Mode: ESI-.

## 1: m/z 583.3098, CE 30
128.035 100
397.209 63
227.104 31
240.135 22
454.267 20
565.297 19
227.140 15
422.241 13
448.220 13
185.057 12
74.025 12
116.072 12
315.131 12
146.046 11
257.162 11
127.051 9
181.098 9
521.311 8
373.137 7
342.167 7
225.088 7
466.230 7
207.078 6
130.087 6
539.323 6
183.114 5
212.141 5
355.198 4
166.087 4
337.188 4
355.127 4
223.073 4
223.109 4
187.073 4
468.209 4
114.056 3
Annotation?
Ion C26H43N6O9-, likely [M-H]- of C26H44N6O9; structure open. (p = 0.99). Retention 3.3 min.
Peaks:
- 74.025 C2H4NO2-
- 116.072 C5H10NO2-
- 127.051 C5H7N2O2-
- 128.035 C5H6NO3-
- 130.087 C6H12NO2-
- 146.046 C5H8NO4-
- 166.087 C9H12NO2-
- 181.098 C9H13N2O2-
- 183.114 C9H15N2O2-
- 185.057 C7H9N2O4-
- 207.078 C10H11N2O3-
- 212.141 C10H18N3O2-
- 225.088 C10H13N2O4-
- 227.104 C10H15N2O4-
- 227.140 C11H19N2O3-
- 240.135 C11H18N3O3-
- 257.162 C11H21N4O3-
- 315.131 C12H19N4O6-
- 337.188 C16H25N4O4-
- 342.167 C15H24N3O6-
- 355.127 C14H19N4O7-
- 373.137 C14H21N4O8-
- 397.209 C18H29N4O6-
- 422.241 C20H32N5O5-
- 448.220 C21H30N5O6-
- 454.267 C21H36N5O6-
- 466.230 C21H32N5O7-

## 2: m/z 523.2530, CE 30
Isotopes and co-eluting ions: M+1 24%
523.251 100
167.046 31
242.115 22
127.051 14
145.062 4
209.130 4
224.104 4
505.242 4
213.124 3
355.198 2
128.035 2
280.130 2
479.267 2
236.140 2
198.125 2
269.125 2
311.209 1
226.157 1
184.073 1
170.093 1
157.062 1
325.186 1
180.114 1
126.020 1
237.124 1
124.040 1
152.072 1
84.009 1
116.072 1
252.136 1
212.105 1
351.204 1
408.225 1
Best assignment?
Ion C23H35N6O8-, likely [M-H]- of C23H36N6O8; structure open. (p = 0.99). Retention 3.4 min.
Peaks:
- 127.051 C5H7N2O2-
- 128.035 C5H6NO3-
- 145.062 C5H9N2O3-
- 167.046 C7H7N2O3-
- 184.073 C7H10N3O3-
- 198.125 C9H16N3O2-
- 209.130 C11H17N2O2-
- 213.124 C10H17N2O3-
- 224.104 C10H14N3O3-
- 226.157 C11H20N3O2-
- 236.140 C12H18N3O2-
- 242.115 C10H16N3O4-
- 269.125 C11H17N4O4-
- 280.130 C13H18N3O4-
- 311.209 C15H27N4O3-
- 355.198 C16H27N4O5-
- 505.242 C23H33N6O7- (loss of H2O)
- 523.251 precursor

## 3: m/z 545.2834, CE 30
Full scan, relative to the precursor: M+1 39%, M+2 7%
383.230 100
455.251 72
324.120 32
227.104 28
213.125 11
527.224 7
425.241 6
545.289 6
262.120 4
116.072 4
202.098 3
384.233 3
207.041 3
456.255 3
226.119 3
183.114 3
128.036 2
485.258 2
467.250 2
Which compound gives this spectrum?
Ion C24H41N4O10-, likely [M-H]- of C24H42N4O10; structure open. (p = 0.94). Retention 3.4 min.
Peaks:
- 213.125 C10H17N2O3-
- 227.104 C10H15N2O4-
- 324.120 C14H18N3O6-
- 383.230 C18H31N4O5-
- 425.241 C20H33N4O6-
- 455.251 C21H35N4O7- (loss of C3H6O3)
- 545.289 precursor

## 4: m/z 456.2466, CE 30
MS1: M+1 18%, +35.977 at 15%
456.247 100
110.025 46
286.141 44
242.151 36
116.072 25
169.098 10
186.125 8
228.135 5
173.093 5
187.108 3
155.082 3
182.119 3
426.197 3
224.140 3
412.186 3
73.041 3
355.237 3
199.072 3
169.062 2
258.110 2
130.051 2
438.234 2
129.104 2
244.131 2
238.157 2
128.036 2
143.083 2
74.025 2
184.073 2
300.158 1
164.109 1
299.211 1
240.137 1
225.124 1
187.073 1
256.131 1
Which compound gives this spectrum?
Composition C20H34N5O7-; not identified further. Class: Carboxylic acids and derivatives. (p = 0.99). Retention 3.4 min.
Peaks:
- 73.041 C2H5N2O-
- 110.025 C5H4NO2-
- 116.072 C5H10NO2-
- 129.104 C6H13N2O-
- 130.051 C5H8NO3-
- 155.082 C7H11N2O2-
- 169.062 C7H9N2O3-
- 169.098 C8H13N2O2-
- 173.093 C7H13N2O3-
- 182.119 C10H16NO2-
- 186.125 C8H16N3O2-
- 187.108 C8H15N2O3-
- 199.072 C8H11N2O4-
- 224.140 C11H18N3O2-
- 228.135 C10H18N3O3-
- 242.151 C11H20N3O3-
- 258.110 C10H16N3O5-
- 286.141 C12H20N3O5-
- 438.234 C20H32N5O6- (loss of H2O)
- 456.247 precursor

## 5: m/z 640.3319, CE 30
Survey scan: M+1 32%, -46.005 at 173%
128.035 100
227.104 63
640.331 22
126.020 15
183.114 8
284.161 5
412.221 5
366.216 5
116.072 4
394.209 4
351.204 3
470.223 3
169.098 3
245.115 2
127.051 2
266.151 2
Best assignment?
Composition C28H46N7O10-; not identified further. Class: Carboxylic acids and derivatives. (p = 0.99). Retention 3.4 min.
Peaks:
- 116.072 C5H10NO2-
- 126.020 C5H4NO3-
- 128.035 C5H6NO3-
- 183.114 C9H15N2O2-
- 227.104 C10H15N2O4-
- 284.161 C13H22N3O4-
- 412.221 C18H30N5O6-
- 640.331 precursor

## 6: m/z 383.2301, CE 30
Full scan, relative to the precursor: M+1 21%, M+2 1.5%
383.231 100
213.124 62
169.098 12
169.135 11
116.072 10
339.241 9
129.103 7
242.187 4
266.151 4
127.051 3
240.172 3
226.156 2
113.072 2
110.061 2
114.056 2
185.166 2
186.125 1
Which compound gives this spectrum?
Composition C18H31N4O5-; not identified further. Class: Polypeptides. (p = 1.00). Retention 3.4 min.
Peaks:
- 116.072 C5H10NO2-
- 127.051 C5H7N2O2-
- 129.103 C6H13N2O-
- 169.098 C8H13N2O2-
- 169.135 C9H17N2O-
- 213.124 C10H17N2O3-
- 240.172 C12H22N3O2-
- 242.187 C12H24N3O2-
- 266.151 C13H20N3O3-
- 339.241 C17H31N4O3- (loss of CO2)
- 383.231 precursor

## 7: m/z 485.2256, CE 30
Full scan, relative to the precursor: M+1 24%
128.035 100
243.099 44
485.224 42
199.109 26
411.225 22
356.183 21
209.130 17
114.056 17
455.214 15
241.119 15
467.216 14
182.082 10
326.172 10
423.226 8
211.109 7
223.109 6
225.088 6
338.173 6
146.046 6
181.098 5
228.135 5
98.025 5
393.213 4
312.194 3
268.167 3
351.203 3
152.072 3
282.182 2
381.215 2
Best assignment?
Ion C21H33N4O9-, likely [M-H]- of C21H34N4O9; structure open. Class: Polypeptides. (p = 1.00). Retention 3.4 min.
Peaks:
- 98.025 C4H4NO2-
- 114.056 C5H8NO2-
- 128.035 C5H6NO3-
- 146.046 C5H8NO4-
- 181.098 C9H13N2O2-
- 182.082 C9H12NO3-
- 199.109 C9H15N2O3-
- 209.130 C11H17N2O2-
- 211.109 C10H15N2O3-
- 223.109 C11H15N2O3-
- 225.088 C10H13N2O4-
- 228.135 C10H18N3O3-
- 241.119 C11H17N2O4-
- 243.099 C10H15N2O5-
- 326.172 C15H24N3O5-
- 356.183 C16H26N3O6-
- 411.225 C19H31N4O6- (loss of C2H2O3)
- 423.226 C20H31N4O6- (loss of CH2O3)
- 455.214 C20H31N4O8- (loss of CH2O)
- 467.216 C21H31N4O8- (loss of H2O)
- 485.224 precursor

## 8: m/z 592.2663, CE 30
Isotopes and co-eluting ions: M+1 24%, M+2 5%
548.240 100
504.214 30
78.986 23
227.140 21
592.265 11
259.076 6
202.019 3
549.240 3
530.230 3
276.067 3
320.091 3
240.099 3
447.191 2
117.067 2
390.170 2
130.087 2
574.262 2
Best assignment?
Ion C24H42N5O10S-, likely [M-H]- of C24H43N5O10S; structure open. Class: Polypeptides. (p = 0.99). Retention 3.4 min.
Peaks:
- 78.986 CH3O2S-
- 227.140 C11H19N2O3-
- 504.214 C20H34N5O8S- (loss of C4H8O2)
- 548.240 C22H38N5O9S- (loss of C2H4O)
- 592.265 precursor

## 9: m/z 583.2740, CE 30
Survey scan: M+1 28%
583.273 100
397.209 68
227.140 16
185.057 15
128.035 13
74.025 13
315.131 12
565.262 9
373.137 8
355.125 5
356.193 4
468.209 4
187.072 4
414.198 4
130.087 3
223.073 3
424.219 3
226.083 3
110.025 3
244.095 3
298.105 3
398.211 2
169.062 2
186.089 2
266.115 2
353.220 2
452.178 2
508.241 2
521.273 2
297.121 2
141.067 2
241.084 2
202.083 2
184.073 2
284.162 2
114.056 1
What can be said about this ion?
Composition C25H39N6O10-; not identified further. Class: Carboxylic acids and derivatives. (p = 0.99). Retention 3.3 min.
Peaks:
- 74.025 C2H4NO2-
- 110.025 C5H4NO2-
- 128.035 C5H6NO3-
- 130.087 C6H12NO2-
- 185.057 C7H9N2O4-
- 187.072 C7H11N2O4-
- 223.073 C10H11N2O4-
- 226.083 C9H12N3O4-
- 227.140 C11H19N2O3-
- 244.095 C9H14N3O5-
- 298.105 C12H16N3O6-
- 315.131 C12H19N4O6-
- 355.125 C14H19N4O7-
- 373.137 C14H21N4O8-
- 397.209 C18H29N4O6-
- 414.198 C17H28N5O7-
- 468.209 C20H30N5O8-
- 565.262 C25H37N6O9- (loss of H2O)
- 583.273 precursor

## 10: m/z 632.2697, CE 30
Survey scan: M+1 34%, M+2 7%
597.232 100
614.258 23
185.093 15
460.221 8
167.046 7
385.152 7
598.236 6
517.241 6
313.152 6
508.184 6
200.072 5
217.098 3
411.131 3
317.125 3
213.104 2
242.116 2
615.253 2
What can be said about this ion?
Ion C28H38N7O10-, likely [M-H]- of C28H39N7O10; structure open. Class: Polypeptides. (p = 0.96). Retention 3.4 min.
Candidates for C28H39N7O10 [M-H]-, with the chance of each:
- CC(NC(=O)C1CCCN1C(=O)CNC(=O)C(C)NC(=O)C(Cc1ccccc1)NC(=O)CNC(=O)C(N)CC(=O)O)C(=O)O (in silico), p=0.21
- other, p=0.79
Peaks:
- 167.046 C7H7N2O3-
- 185.093 C8H13N2O3-
- 200.072 C12H10NO2-
- 313.152 C13H21N4O5-
- 385.152 C19H21N4O5-
- 460.221 C22H30N5O6-
- 508.184 C25H26N5O7-
- 517.241 C24H33N6O7-
- 597.232 C28H33N6O9- (loss of H2O + NH3)
- 614.258 C28H36N7O9- (loss of H2O)

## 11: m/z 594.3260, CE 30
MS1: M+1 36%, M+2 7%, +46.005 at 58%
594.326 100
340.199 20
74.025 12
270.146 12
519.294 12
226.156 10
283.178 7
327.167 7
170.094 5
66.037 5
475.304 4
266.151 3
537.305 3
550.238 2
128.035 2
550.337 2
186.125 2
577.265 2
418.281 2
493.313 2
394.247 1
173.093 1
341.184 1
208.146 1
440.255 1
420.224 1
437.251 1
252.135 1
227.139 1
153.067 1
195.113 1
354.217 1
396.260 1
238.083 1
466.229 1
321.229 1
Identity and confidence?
Ion C27H44N7O8-, likely [M-H]- of C27H45N7O8; structure open. Class: Polypeptides. (p = 0.94). Retention 3.4 min.
Peaks:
- 74.025 C2H4NO2-
- 128.035 C5H6NO3-
- 153.067 C7H9N2O2-
- 170.094 C7H12N3O2-
- 173.093 C7H13N2O3-
- 186.125 C8H16N3O2-
- 195.113 C10H15N2O2-
- 208.146 C11H18N3O-
- 226.156 C11H20N3O2-
- 227.139 C11H19N2O3-
- 238.083 C10H12N3O4-
- 252.135 C12H18N3O3-
- 266.151 C13H20N3O3-
- 270.146 C12H20N3O4-
- 283.178 C13H23N4O3-
- 327.167 C14H23N4O5-
- 340.199 C15H26N5O4-
- 341.184 C15H25N4O5-
- 394.247 C19H32N5O4-
- 396.260 C18H38NO8-
- 418.281 C21H40NO7-
- 420.224 C20H30N5O5-
- 437.251 C20H33N6O5-
- 440.255 C25H34N3O4-
- 493.313 C24H41N6O5-
- 519.294 C25H39N6O6- (loss of C2H5NO2)
- 537.305 C25H41N6O7- (loss of C2H3NO)
- 550.337 C26H44N7O6- (loss of CO2)
- 594.326 precursor

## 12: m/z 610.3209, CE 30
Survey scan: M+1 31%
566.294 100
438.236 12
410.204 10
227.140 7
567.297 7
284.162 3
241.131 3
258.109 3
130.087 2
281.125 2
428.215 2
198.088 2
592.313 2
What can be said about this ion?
Ion C27H44N7O9-, likely [M-H]- of C27H45N7O9; structure open. (p = 0.99). Retention 3.4 min.
Peaks:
- 227.140 C11H19N2O3-
- 410.204 C18H28N5O6-
- 438.236 C20H32N5O6-
- 566.294 C25H40N7O8- (loss of C2H4O)

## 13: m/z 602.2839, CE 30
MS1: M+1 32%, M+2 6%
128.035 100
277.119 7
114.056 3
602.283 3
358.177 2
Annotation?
Ion C29H40N5O9-, likely [M-H]- of C29H41N5O9; structure open. (p = 0.99). Retention 3.3 min.
Candidates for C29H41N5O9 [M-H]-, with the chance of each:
- beta-casochemotide-1, CC(C)C(NC(=O)C1CCCN1C(=O)C(N)Cc1ccc(O)cc1)C(=O)NC(CCC(=O)O)C(=O)N1CCCC1C(=O)O, p=0.30
- other, p=0.70
Peaks:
- 128.035 C5H6NO3-
- 277.119 C14H17N2O4-
- 602.283 precursor

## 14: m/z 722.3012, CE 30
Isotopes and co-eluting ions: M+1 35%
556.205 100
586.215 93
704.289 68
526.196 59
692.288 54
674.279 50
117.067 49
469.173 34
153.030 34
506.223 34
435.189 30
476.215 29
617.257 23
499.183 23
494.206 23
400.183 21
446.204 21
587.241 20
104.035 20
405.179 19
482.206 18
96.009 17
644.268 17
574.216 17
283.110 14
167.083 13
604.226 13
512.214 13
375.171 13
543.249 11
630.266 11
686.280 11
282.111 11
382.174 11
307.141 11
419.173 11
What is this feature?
Ion C38H46FN3O8P-; neutral C38H47FN3O8P, RDBE 17; structure open. Retention 3.3 min.
Peaks:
- 104.035 C3H6NO3-
- 117.067 C4H9N2O2-
- 153.030 C6H5N2O3-
- 419.173 C21H28N2O5P-
- 499.183 C31H29FO3P-
- 630.266 C36H40FN2O5P-•
- 674.279 C37H42FN3O6P- (loss of CH4O2)
- 686.280 C38H42FN3O6P- (loss of 2 H2O)
- 692.288 C37H44FN3O7P- (loss of CH2O)
- 704.289 C38H44FN3O7P- (loss of H2O)

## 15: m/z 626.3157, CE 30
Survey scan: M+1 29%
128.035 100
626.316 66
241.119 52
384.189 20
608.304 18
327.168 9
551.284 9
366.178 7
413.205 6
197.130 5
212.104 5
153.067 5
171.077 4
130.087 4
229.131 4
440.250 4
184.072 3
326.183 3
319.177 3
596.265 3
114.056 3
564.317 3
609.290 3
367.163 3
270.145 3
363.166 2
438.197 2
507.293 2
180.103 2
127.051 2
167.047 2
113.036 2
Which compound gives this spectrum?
Ion C27H44N7O10-, likely [M-H]- of C27H45N7O10; structure open. (p = 0.99). Retention 3.4 min.
Peaks:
- 128.035 C5H6NO3-
- 130.087 C6H12NO2-
- 153.067 C7H9N2O2-
- 171.077 C7H11N2O3-
- 197.130 C10H17N2O2-
- 212.104 C9H14N3O3-
- 241.119 C11H17N2O4-
- 327.168 C14H23N4O5-
- 366.178 C16H24N5O5-
- 413.205 C18H29N4O7-
- 551.284 C25H39N6O8- (loss of C2H5NO2)
- 608.304 C27H42N7O9- (loss of H2O)
- 626.316 precursor

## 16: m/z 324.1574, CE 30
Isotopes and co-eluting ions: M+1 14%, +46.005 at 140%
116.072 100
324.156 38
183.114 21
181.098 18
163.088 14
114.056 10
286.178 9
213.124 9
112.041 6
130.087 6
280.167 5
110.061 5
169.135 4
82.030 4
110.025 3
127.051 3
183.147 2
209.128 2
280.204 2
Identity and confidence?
Ion C15H22N3O5-, likely [M-H]- of C15H23N3O5; structure open. Class: Polypeptides. (p = 0.96). Retention 3.3 min.
Candidates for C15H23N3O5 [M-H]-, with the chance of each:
- CC(C)C(NC(=O)C1CCCN1C(=O)C1CCC(=O)N1)C(=O)O (in silico), p=0.22
- other, p=0.78
Peaks:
- 110.061 C6H8NO-
- 112.041 C5H6NO2-
- 114.056 C5H8NO2-
- 116.072 C5H10NO2-
- 130.087 C6H12NO2-
- 163.088 C9H11N2O-
- 169.135 C9H17N2O-
- 181.098 C9H13N2O2-
- 183.114 C9H15N2O2-
- 213.124 C10H17N2O3-
- 280.167 C14H22N3O3- (loss of CO2)
- 324.156 precursor

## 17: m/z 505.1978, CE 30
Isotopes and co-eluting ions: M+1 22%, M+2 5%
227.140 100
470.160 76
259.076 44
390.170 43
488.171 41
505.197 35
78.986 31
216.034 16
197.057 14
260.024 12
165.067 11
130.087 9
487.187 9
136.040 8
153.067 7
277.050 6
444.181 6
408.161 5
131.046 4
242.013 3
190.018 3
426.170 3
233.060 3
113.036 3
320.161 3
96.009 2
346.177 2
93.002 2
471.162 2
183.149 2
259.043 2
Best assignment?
Ion C20H33N4O9S-, likely [M-H]- of C20H34N4O9S; structure open. Class: Polypeptides. (p = 1.00). Retention 3.3 min.
Peaks:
- 78.986 CH3O2S-
- 130.087 C6H12NO2-
- 136.040 C7H6NO2-
- 153.067 C7H9N2O2-
- 165.067 C8H9N2O2-
- 197.057 C8H9N2O4-
- 216.034 C8H10NO4S-
- 227.140 C11H19N2O3-
- 260.024 C9H10NO6S-
- 390.170 C16H28N3O6S-
- 408.161 C19H26N3O5S- (loss of CH7NO4)
- 444.181 C19H30N3O7S- (loss of CH3NO2)
- 470.160 C20H28N3O8S- (loss of H2O + NH3)
- 487.187 C20H31N4O8S- (loss of H2O)
- 488.171 C20H30N3O9S- (loss of NH3)
- 505.197 precursor

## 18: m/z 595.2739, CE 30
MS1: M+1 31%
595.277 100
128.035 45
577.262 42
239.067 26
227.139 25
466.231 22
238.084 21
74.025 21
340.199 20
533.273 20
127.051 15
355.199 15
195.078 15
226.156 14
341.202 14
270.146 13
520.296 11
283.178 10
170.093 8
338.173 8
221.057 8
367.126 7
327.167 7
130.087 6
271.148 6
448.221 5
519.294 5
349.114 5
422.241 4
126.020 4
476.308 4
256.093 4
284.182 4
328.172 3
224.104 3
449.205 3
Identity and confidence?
Ion C26H39N6O10-, likely [M-H]- of C26H40N6O10; structure open. (p = 0.92). Retention 3.4 min.
Peaks:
- 74.025 C2H4NO2-
- 126.020 C5H4NO3-
- 127.051 C5H7N2O2-
- 128.035 C5H6NO3-
- 130.087 C6H12NO2-
- 170.093 C7H12N3O2-
- 195.078 C9H11N2O3-
- 221.057 C10H9N2O4-
- 224.104 C10H14N3O3-
- 226.156 C11H20N3O2-
- 227.139 C9H17N5O2-•
- 238.084 C10H12N3O4-
- 239.067 C10H11N2O5-
- 270.146 C12H20N3O4-
- 283.178 C13H23N4O3-
- 327.167 C14H23N4O5-
- 328.172 C11H26N3O8-
- 341.202 C24H25N2-
- 349.114 C14H21O10-
- 355.199 C16H27N4O5-
- 367.126 C15H19N4O7-
- 422.241 C20H32N5O5-
- 448.221 C21H30N5O6-
- 449.205 C21H29N4O7-
- 466.231 C21H32N5O7-
- 533.273 C25H37N6O7- (loss of CH2O3)
- 577.262 C26H37N6O9- (loss of H2O)
- 595.277 precursor

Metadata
Source: Lacticaseibacillus casei
Instrument: Thermo Orbitrap Exploris 120
This injection: method: negative ion mode, reversed phase; time: 2 hours; genotype: evolved strain; medium: MRS; material: bacterial cells; treatment: hydrogen peroxide oxidative stress; dose: 1.5 mM
Data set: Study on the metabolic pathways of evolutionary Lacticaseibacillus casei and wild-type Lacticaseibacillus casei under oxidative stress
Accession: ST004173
